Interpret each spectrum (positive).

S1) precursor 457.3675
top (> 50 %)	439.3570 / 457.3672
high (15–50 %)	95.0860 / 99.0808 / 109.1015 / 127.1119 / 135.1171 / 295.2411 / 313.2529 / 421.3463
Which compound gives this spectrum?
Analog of Elemonic acid (CC(C)=CCCC(C(=O)O)C1CCC2(C)C3=C(CCC12C)C1(C)CCC(=O)C(C)(C)C1CC3); mass difference +2.0157, +H2. 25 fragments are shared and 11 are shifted. So [M+H]+ of C30H48O3. Most simply two more hydrogens (a reduced form), position undetermined. The formula is firmer than the structure. Elutes at 421 s.
Peak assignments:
- m/z 457.3672 precursor
- m/z 439.3570 C30H47O2+ loss of H2O
- m/z 421.3463 C30H45O+ loss of 2 H2O
- m/z 313.2529 C22H33O+
- m/z 295.2411 C22H31+
- m/z 127.1119 C8H15O+
- m/z 109.1015 C8H13+
- m/z 99.0808 C6H11O+
- m/z 95.0860 C7H11+

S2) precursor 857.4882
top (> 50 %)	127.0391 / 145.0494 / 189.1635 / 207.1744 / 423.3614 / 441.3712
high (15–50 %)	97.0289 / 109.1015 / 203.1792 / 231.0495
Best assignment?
Ion C44H73O16+, likely [M+H]+ of C44H72O16; structure open. Elutes at 425 s.
Peak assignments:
- m/z 441.3712 C30H49O2+
- m/z 423.3614 C30H47O+
- m/z 231.0495 C9H11O7+
- m/z 207.1744 C14H23O+
- m/z 203.1792 C15H23+
- m/z 189.1635 C14H21+
- m/z 109.1015 C8H13+
- m/z 97.0289 C5H5O2+

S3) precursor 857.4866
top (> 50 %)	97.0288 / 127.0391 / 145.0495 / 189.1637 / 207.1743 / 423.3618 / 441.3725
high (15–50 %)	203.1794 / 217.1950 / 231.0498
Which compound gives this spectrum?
Ion formula C44H73O16+; adduct and structure open. Elutes at 422 s.
Peak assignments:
- m/z 441.3725 C30H49O2+
- m/z 423.3618 C30H47O+
- m/z 231.0498 C9H11O7+
- m/z 217.1950 C16H25+
- m/z 207.1743 C14H23O+
- m/z 203.1794 C15H23+
- m/z 189.1637 C14H21+
- m/z 97.0288 C5H5O2+

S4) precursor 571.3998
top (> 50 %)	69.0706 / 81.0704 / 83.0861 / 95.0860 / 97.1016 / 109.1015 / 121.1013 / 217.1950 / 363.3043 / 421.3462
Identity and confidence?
Ion formula C35H55O6+; adduct and structure open. Elutes at 422 s.
Peak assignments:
- m/z 421.3462 C30H45O+
- m/z 363.3043 C27H39+
- m/z 217.1950 C16H25+
- m/z 109.1015 C8H13+
- m/z 97.1016 C7H13+
- m/z 95.0860 C7H11+
- m/z 83.0861 C6H11+
- m/z 81.0704 C6H9+
- m/z 69.0706 C5H9+

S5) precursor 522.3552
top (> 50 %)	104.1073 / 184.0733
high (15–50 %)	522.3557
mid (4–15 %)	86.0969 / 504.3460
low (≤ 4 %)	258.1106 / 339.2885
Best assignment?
Lipid: LPC 18:1 (C26H52NO7P, [M+H]+). Elutes at 420 s.
Peak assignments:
- m/z 522.3557 precursor
- m/z 504.3460 C26H51NO6P+ loss of H2O
- m/z 184.0733 C5H15NO4P+
- m/z 104.1073 C5H14NO+
- m/z 86.0969 C5H12N+

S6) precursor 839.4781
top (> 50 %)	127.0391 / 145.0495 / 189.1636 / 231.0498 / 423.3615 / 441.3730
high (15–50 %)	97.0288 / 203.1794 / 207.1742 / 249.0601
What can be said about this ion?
Ion formula C44H71O15+; adduct and structure open. Elutes at 419 s.
Peak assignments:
- m/z 441.3730 C30H49O2+
- m/z 423.3615 C30H47O+
- m/z 249.0601 C9H13O8+
- m/z 231.0498 C9H11O7+
- m/z 207.1742 C14H23O+
- m/z 203.1794 C15H23+
- m/z 189.1636 C14H21+
- m/z 97.0288 C5H5O2+

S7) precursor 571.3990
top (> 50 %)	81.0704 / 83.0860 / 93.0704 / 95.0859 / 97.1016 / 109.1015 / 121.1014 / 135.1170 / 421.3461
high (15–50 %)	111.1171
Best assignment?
Ion formula C35H55O6+; adduct and structure open. Elutes at 423 s.
Peak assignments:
- m/z 421.3461 C30H45O+
- m/z 111.1171 C8H15+
- m/z 109.1015 C8H13+
- m/z 97.1016 C7H13+
- m/z 95.0859 C7H11+
- m/z 93.0704 C7H9+
- m/z 83.0860 C6H11+
- m/z 81.0704 C6H9+

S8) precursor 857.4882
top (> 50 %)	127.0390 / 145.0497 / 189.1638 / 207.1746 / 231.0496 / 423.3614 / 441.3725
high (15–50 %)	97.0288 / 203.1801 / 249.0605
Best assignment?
Ion C44H73O16+, likely [M+H]+ of C44H72O16; structure open. Elutes at 420 s.
Peak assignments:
- m/z 441.3725 C30H49O2+
- m/z 423.3614 C30H47O+
- m/z 249.0605 C9H13O8+
- m/z 231.0496 C9H11O7+
- m/z 207.1746 C14H23O+
- m/z 203.1801 C15H23+
- m/z 189.1638 C14H21+
- m/z 97.0288 C5H5O2+

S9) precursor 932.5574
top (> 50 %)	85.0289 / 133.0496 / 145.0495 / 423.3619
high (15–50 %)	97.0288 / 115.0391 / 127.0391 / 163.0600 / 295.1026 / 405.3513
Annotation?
Ion C47H82NO17+, likely [M+NH4]+ of C47H78O17; structure open. Elutes at 425 s.
Peak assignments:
- m/z 423.3619 C30H47O+
- m/z 405.3513 C30H45+
- m/z 295.1026 C11H19O9+
- m/z 163.0600 C6H11O5+
- m/z 133.0496 C5H9O4+
- m/z 115.0391 C5H7O3+
- m/z 97.0288 C5H5O2+
- m/z 85.0289 C4H5O2+

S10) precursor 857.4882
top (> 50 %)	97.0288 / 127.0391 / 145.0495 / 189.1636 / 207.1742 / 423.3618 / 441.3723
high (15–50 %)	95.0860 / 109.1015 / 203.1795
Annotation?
Ion C44H73O16+, likely [M+H]+ of C44H72O16; structure open. Elutes at 424 s.
Peak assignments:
- m/z 441.3723 C30H49O2+
- m/z 423.3618 C30H47O+
- m/z 207.1742 C14H23O+
- m/z 203.1795 C15H23+
- m/z 189.1636 C14H21+
- m/z 109.1015 C8H13+
- m/z 97.0288 C5H5O2+
- m/z 95.0860 C7H11+

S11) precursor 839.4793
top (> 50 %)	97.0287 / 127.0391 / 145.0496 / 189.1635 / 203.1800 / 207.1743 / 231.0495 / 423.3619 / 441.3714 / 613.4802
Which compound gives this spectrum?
Ion C44H71O15+, likely [M+H]+ of C44H70O15; structure open. Elutes at 424 s.
Peak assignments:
- m/z 441.3714 C30H49O2+
- m/z 423.3619 C30H47O+
- m/z 231.0495 C9H11O7+
- m/z 207.1743 C14H23O+
- m/z 203.1800 C15H23+
- m/z 189.1635 C14H21+
- m/z 97.0287 C5H5O2+

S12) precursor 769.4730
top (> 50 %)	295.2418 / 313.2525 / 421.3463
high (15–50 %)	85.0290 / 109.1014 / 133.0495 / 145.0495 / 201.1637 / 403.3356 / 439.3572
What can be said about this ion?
Ion formula C41H69O13+; adduct and structure open. Elutes at 422 s.
Peak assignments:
- m/z 439.3572 C30H47O2+
- m/z 421.3463 C30H45O+
- m/z 403.3356 C30H43+
- m/z 313.2525 C22H33O+
- m/z 295.2418 C22H31+
- m/z 133.0495 C5H9O4+
- m/z 109.1014 C8H13+
- m/z 85.0290 C4H5O2+

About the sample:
Source: Thalictrum dioicum
Mass spectrometer: Orbitrap Fusion
Material: leaf
Setting: botanical garden, adult live plants
Data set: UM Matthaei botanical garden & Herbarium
